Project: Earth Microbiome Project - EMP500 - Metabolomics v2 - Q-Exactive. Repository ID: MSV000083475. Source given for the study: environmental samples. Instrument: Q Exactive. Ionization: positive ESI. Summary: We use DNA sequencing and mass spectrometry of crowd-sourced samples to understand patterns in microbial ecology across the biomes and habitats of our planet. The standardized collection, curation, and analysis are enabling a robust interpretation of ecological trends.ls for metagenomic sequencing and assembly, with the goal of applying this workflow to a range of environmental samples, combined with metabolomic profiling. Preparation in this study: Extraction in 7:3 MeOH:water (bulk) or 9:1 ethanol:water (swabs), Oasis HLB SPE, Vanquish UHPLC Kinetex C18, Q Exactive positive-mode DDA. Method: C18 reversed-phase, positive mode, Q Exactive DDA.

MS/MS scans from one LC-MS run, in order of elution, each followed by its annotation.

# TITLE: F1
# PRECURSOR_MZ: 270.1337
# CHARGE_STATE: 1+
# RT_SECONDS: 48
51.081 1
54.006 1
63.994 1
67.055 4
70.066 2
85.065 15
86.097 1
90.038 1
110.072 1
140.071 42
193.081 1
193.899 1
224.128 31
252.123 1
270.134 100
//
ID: Ion formula probably C13H20NO5+. Estimated probability 0.82.
Fragment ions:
- 270.134 precursor
- 224.128 C12H18NO3+ (loss of CH2O2)
- 140.071 C7H10NO2+ (loss of C6H10O3)
- 85.065 C5H9O+ (loss of C8H11NO4)
- 70.066 C4H8N+
- 67.055 C5H7+

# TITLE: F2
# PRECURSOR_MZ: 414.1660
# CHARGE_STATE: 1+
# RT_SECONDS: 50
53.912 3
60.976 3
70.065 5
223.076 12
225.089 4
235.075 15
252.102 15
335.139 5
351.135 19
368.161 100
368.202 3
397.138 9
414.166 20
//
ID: Ion C21H24N3O6+, likely [M+H]+ of C21H23N3O6; structure open. Likely class: Carboxylic acids and derivatives. Estimated probability 0.94.
Fragment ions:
- 414.166 precursor
- 397.138 C21H21N2O6+ (loss of NH3)
- 368.161 C20H22N3O4+ (loss of CH2O2)
- 351.135 C20H19N2O4+ (loss of CH5NO2)
- 335.139 C20H19N2O3+ (loss of CH5NO3)
- 252.102 C16H14NO2+ (loss of C5H10N2O4)
- 235.075 C16H11O2+ (loss of C5H13N3O4)
- 223.076 C15H11O2+ (loss of C6H13N3O4)
- 70.065 C4H8N+

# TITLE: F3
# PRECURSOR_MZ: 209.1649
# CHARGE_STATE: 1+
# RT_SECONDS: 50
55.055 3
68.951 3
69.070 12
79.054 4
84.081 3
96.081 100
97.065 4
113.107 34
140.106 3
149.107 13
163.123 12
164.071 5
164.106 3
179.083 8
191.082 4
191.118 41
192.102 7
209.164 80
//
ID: Ion formula C12H21N2O+; adduct and structure open. Estimated probability 0.96.
Fragment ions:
- 209.164 precursor
- 163.123 C10H15N2+ (loss of C2H6O)
- 149.107 C9H13N2+ (loss of C3H8O)
- 113.107 C6H13N2+ (loss of C6H8O)
- 97.065 C6H9O+ (loss of C6H12N2)
- 96.081 C6H10N+ (loss of C6H11NO)
- 69.070 C5H9+ (loss of C7H12N2O)

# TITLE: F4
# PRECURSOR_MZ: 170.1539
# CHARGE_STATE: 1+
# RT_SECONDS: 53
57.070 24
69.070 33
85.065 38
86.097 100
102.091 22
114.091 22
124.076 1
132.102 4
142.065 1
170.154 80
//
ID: Ion formula C10H20NO+; adduct and structure open. Estimated probability 1.00.
Fragment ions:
- 170.154 precursor
- 114.091 C6H12NO+ (loss of C4H8)
- 102.091 C5H12NO+ (loss of C5H8)
- 86.097 C5H12N+ (loss of C5H8O)
- 85.065 C5H9O+ (loss of C5H11N)
- 69.070 C5H9+ (loss of C5H11NO)
- 57.070 C4H9+ (loss of C6H11NO)

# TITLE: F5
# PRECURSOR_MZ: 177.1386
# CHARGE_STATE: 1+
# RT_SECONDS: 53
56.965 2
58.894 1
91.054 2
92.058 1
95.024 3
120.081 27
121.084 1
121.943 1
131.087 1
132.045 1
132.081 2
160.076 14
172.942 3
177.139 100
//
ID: Ion C11H17N2+, likely [M+H]+ of C11H16N2; structure open. Estimated probability 0.94.
Fragment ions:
- 177.139 precursor
- 132.081 C9H10N+ (loss of C2H7N)
- 120.081 C8H10N+ (loss of C3H7N)
- 91.054 C7H7+ (loss of C4H10N2)

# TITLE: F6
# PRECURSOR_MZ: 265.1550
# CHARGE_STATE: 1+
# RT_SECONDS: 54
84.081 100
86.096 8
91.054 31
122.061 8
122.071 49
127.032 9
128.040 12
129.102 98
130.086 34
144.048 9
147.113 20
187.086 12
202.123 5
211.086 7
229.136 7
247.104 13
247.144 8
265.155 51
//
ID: Ion C14H21N2O3+, likely [M+H]+ of C14H20N2O3; structure open. Likely class: Carboxylic acids and derivatives. Estimated probability 0.95.
Candidates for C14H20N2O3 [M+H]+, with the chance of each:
- 6-amino-2-[(2-phenylacetyl)amino]hexanoic acid, NCCCCC(NC(=O)Cc1ccccc1)C(=O)O (in silico) 12%
- not listed 88%
Fragment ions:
- 265.155 precursor
- 247.144 C14H19N2O2+ (loss of H2O)
- 202.123 C13H16NO+ (loss of CH5NO2)
- 187.086 C11H11N2O+ (loss of C3H10O2)
- 147.113 C6H15N2O2+ (loss of C8H6O)
- 130.086 C6H12NO2+ (loss of C8H9NO)
- 129.102 C6H13N2O+ (loss of C8H8O2)
- 122.061 C7H8NO+ (loss of C7H13NO2)
- 91.054 C7H7+ (loss of C7H14N2O3)
- 86.096 C5H12N+ (loss of C9H9NO3)
- 84.081 C5H10N+ (loss of C9H11NO3)

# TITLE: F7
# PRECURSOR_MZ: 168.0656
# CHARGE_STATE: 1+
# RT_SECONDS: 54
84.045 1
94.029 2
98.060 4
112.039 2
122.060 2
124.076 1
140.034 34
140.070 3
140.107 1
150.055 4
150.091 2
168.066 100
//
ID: Ion formula C8H10NO3+; adduct and structure open. Estimated probability 1.00.
Fragment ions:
- 168.066 precursor
- 150.055 C8H8NO2+ (loss of H2O)
- 140.070 C7H10NO2+ (loss of CO)
- 140.034 C6H6NO3+ (loss of C2H4)
- 122.060 C7H8NO+ (loss of CH2O2)
- 112.039 C5H6NO2+ (loss of C3H4O)
- 98.060 C5H8NO+ (loss of C3H2O2)
- 94.029 C5H4NO+ (loss of C3H6O2)

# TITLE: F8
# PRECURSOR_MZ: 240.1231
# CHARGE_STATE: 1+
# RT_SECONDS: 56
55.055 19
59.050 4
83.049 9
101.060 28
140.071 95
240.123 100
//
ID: Ion formula C12H18NO4+; adduct and structure open. Estimated probability 0.99.
Fragment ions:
- 240.123 precursor
- 140.071 C7H10NO2+ (loss of C5H8O2)
- 101.060 C5H9O2+ (loss of C7H9NO2)
- 83.049 C5H7O+ (loss of C7H11NO3)
- 59.050 C3H7O+ (loss of C9H11NO3)
- 55.055 C4H7+ (loss of C8H11NO4)
